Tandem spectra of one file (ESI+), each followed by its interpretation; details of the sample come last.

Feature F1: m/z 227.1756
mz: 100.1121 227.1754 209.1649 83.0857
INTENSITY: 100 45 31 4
assignment: [C6H14N+] [precursor] [C12H21N2O+] -
Ion formula C12H23N2O2+; adduct and structure open. Estimated probability 1.00. Retention 0.5 min.

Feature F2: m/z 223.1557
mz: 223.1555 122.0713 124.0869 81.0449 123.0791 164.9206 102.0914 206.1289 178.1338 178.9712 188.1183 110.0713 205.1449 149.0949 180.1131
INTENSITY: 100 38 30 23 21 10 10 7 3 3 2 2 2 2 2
assignment: [precursor] [C6H8N3+] [C6H10N3+] [C4H5N2+] [C6H9N3+•] - [C5H12NO+] [C11H16N3O+] [C10H16N3+] - [C11H14N3+] [C5H8N3+] [C11H17N4+] - [C9H14N3O+]
Best formula C11H18N4O as [M+H]+; not identified further. Retention 0.7 min.

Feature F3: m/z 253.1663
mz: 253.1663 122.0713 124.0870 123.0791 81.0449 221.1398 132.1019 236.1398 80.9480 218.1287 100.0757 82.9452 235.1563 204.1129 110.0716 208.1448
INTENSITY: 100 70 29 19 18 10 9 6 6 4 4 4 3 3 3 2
assignment: [precursor] [C6H8N3+] [C6H10N3+] [C6H9N3+•] [C4H5N2+] - [C6H14NO2+] [C12H18N3O2+] - [C12H16N3O+] [C5H10NO+] - [C12H19N4O+] [C11H14N3O+] - -
Ion formula C12H21N4O2+; adduct and structure open. Estimated probability 0.99. Retention 0.7 min.

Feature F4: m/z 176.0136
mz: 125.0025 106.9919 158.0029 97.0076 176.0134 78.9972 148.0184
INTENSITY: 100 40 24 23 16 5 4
Not annotated. Retention 0.8 min.

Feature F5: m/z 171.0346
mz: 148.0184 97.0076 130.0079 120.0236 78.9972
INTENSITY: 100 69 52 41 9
Unassigned. Retention 0.8 min.

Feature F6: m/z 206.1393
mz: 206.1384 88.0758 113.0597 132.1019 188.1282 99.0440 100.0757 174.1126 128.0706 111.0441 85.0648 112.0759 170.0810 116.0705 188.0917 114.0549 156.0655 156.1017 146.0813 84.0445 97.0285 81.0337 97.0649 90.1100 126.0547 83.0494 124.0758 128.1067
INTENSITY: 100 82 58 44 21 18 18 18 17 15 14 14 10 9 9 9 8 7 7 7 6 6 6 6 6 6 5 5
assignment: [precursor] [C4H10NO+] [C6H9O2+] [C6H14NO2+] [C9H18NO3+] [C5H7O2+] [C5H10NO+] [C8H16NO3+] [C6H10NO2+] [C6H7O2+] [C5H9O+] [C6H10NO+] - [C5H10NO2+] - - - [C8H14NO2+] [C6H12NO3+] [C4H6NO+] [C5H5O2+] [C5H5O+] [C6H9O+] - [C6H8NO2+] [C5H7O+] [C7H10NO+] [C7H14NO+]
Ion formula C9H20NO4+; adduct and structure open. Estimated probability 1.00. Retention 0.9 min.

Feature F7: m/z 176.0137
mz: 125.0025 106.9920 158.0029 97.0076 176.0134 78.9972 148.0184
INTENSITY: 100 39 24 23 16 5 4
Unassigned. Retention 1.0 min.

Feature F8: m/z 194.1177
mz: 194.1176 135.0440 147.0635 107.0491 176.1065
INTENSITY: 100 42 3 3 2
assignment: [precursor] [C8H7O2+] - [C7H7O+] [C11H14NO+]
Ion formula C11H16NO2+; adduct and structure open. Estimated probability 1.00. Retention 1.0 min.

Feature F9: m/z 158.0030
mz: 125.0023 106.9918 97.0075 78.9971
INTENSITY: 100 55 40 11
Not annotated. Retention 1.0 min.

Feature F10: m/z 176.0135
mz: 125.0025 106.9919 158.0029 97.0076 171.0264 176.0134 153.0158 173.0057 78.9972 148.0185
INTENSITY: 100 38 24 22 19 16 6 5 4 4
Unknown. Retention 1.1 min.

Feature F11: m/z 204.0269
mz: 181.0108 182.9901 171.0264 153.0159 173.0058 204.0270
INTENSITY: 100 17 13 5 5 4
No confident match or formula. Retention 1.1 min.

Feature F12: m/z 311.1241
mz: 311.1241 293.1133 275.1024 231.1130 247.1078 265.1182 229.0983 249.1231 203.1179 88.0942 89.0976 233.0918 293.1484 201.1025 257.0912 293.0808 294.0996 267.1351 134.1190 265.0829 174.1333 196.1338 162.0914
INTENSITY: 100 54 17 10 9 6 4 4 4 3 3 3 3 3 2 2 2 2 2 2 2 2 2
assignment: [precursor] [C14H17N2O5+] [C14H15N2O4+] [C13H15N2O2+] [C13H15N2O3+] [C13H17N2O4+] - [C13H17N2O3+] [C12H15N2O+] - - [C12H13N2O3+] - [C12H13N2O+] [C14H13N2O3+] - - [C13H19N2O4+] - - - - -
Likely formula C14H18N2O6 ([M+H]+, ion C14H19N2O6+). Estimated probability 0.90. Retention 1.1 min.
Possible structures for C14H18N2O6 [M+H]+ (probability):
- O=C(O)CCCNC1=CC(=O)C(NCCCC(=O)O)=CC1=O: 0.14
- O=C(O)CCCCNC=CC1=CC(C(=O)O)=NC(C(=O)O)C1 (in silico): 0.06
- not listed: 0.80

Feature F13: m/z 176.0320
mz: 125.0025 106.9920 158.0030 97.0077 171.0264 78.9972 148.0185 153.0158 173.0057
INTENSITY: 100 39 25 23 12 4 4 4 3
Unassigned. Retention 1.1 min.

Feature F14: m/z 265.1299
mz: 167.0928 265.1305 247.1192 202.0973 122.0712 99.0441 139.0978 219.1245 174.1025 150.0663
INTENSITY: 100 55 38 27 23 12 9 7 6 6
assignment: [C7H11N4O+] [precursor] [C12H15N4O2+] [C11H12N3O+] [C6H8N3+] [C5H7O2+] [C6H11N4+] [C11H15N4O+] [C10H12N3+] [C7H8N3O+]
Likely formula C12H16N4O3 ([M+H]+, ion C12H17N4O3+). Estimated probability 0.74. Retention 1.1 min.

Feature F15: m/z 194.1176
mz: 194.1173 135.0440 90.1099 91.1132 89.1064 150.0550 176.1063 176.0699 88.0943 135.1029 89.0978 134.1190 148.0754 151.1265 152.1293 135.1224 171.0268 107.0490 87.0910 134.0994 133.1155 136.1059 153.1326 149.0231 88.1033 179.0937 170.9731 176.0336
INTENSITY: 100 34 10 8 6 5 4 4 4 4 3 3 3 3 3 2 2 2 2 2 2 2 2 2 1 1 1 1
assignment: [precursor] [C8H7O2+] - - - [C8H8NO2+] [C11H14NO+] - - - - - [C9H10NO+] - - - - [C7H7O+] - - - - - - - - - -
Likely formula C11H15NO2 ([M+H]+, ion C11H16NO2+). Estimated probability 0.90. Retention 1.2 min.

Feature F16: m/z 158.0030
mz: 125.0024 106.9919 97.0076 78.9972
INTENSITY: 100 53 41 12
Unassigned. Retention 1.2 min.

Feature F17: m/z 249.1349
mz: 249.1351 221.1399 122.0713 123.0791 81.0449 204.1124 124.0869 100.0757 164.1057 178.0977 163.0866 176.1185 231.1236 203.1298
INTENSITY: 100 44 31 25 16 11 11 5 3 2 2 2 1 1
assignment: [precursor] - [C6H8N3+] [C6H9N3+•] [C4H5N2+] [C11H14N3O+] [C6H10N3+] [C5H10NO+] - [C9H12N3O+] - - - -
Likely formula C12H16N4O2 ([M+H]+, ion C12H17N4O2+). Class: Diazines. Estimated probability 0.85. Retention 1.3 min.
Possible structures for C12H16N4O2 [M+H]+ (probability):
- CC(=CC=CO)N(C=O)Cc1cnc(C)nc1N (in silico): 0.13
- not listed: 0.87

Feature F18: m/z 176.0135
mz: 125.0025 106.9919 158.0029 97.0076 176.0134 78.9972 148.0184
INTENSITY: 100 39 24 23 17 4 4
Unassigned. Retention 1.3 min.

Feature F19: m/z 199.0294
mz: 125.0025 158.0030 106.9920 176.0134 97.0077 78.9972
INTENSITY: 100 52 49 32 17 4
Unknown. Retention 1.3 min.

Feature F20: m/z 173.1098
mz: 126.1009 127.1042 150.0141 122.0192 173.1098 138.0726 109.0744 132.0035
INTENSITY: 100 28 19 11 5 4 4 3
Unknown. Retention 1.4 min.

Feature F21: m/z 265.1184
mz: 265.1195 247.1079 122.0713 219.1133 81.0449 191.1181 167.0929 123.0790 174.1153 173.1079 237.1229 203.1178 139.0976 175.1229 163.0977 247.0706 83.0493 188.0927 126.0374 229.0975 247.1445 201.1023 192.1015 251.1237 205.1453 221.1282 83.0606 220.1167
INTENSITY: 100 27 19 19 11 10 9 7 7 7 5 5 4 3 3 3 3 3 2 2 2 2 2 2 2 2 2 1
assignment: [precursor] [C13H15N2O3+] - [C12H15N2O2+] [C4H5N2+] [C11H15N2O+] - - [C11H14N2+•] [C11H13N2+] [C12H17N2O3+] [C12H15N2O+] - [C11H15N2+] - - - [C8H14NO4+] - [C13H13N2O2+] - [C12H13N2O+] [C11H14NO2+] - - [C12H17N2O2+] [C4H7N2+] -
Ion formula C13H17N2O4+; adduct and structure open. Estimated probability 1.00. Retention 1.5 min.

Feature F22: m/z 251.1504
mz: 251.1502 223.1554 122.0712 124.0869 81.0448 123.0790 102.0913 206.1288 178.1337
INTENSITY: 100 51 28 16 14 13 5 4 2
assignment: [precursor] [C11H19N4O+] [C6H8N3+] [C6H10N3+] [C4H5N2+] [C6H9N3+•] [C5H12NO+] [C11H16N3O+] -
Likely formula C12H18N4O2 ([M+H]+, ion C12H19N4O2+). Class: Diazines. Estimated probability 0.74. Retention 1.5 min.
Possible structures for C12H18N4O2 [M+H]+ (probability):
- CC(=CCCO)N(C=O)Cc1cnc(C)nc1N: 0.19
- CCC(=O)C(C)N(C=O)Cc1cnc(C)nc1N (in silico): 0.09
- not listed: 0.72

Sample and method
Source given for the study: environmental samples
Mass spectrometer: Q Exactive
Material: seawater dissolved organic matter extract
Time: initial
Extract: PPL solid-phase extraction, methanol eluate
Setting: dark incubation experiment
Title: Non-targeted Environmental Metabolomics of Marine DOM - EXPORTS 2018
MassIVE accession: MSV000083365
